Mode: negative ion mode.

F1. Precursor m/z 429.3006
	107.0501[3] "C7H7O-"
	109.0657[29] "C7H9O-"
	275.2377[11] "C19H31O-"
	327.2692[2] "C23H35O-"
	367.3009[3] "C26H39O-"
	383.2953[4] "C26H39O2-"
	385.3126[8] "C26H41O2-"
	429.3011[100] "precursor"
Annotation?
Ion formula C27H41O4-; adduct and structure open.

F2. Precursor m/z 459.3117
	59.0135[46] "C2H3O2-"
	355.3005[6] "C25H39O-"
	399.2912[4] "C26H39O3-"
	415.3223[11] "C27H43O3-"
	459.3123[100] "precursor"
Annotation?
Ion formula C28H43O5-; adduct and structure open.

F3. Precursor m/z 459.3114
	59.0134[18] "C2H3O2-"
	209.1202[1]
	341.2857[1] "C24H37O-"
	353.2838[1]
	355.3009[4] "C25H39O-"
	379.3034[1]
	397.3148[1]
	399.2914[2] "C26H39O3-"
	415.3225[6] "C27H43O3-"
	441.3007[1]
	459.3120[100] "precursor"
What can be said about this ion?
Ion formula C28H43O5-; adduct and structure open.

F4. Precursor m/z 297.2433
	59.0135[92] "C2H3O2-"
	183.0122[25]
	297.2437[100] "precursor"
Which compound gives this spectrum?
Ion formula C18H33O3-; adduct and structure open.

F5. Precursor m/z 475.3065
	59.0136[17] "C2H3O2-"
	315.2691[19] "C22H35O-"
	413.3062[15] "C27H41O3-"
	431.3181[9] "C27H43O4-"
	475.3068[100] "precursor"
What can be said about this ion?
C28H43O6-; most likely C28H44O6 as [M-H]-. No structure assigned.

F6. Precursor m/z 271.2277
	223.2069[1]
	225.2222[24] "C15H29O-"
	253.2169[1]
	271.2278[100] "precursor"
What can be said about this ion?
Ion formula C16H31O3-; adduct and structure open.

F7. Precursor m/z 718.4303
	171.1028[100] "C9H15O3-"
	185.1185[4] "C10H17O3-"
	279.2331[54] "C18H31O2-"
	504.3109[5] "C25H47NO7P-"
	658.4099[100] "C34H61NO9P-"
	672.4252[5] "C35H63NO9P-"
	718.4291[53] "precursor"
Best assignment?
Ion formula C36H65NO11P-; adduct and structure open. Class: Glycerophospholipids.

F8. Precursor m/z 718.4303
	61.9880[7]
	171.1028[37] "C9H15O3-"
	279.2331[100] "C18H31O2-"
	658.4100[80] "C34H61NO9P-"
	672.4259[5] "C35H63NO9P-"
	718.4284[44] "precursor"
What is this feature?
Ion formula C36H65NO11P-; adduct and structure open. Class: Glycerophospholipids.
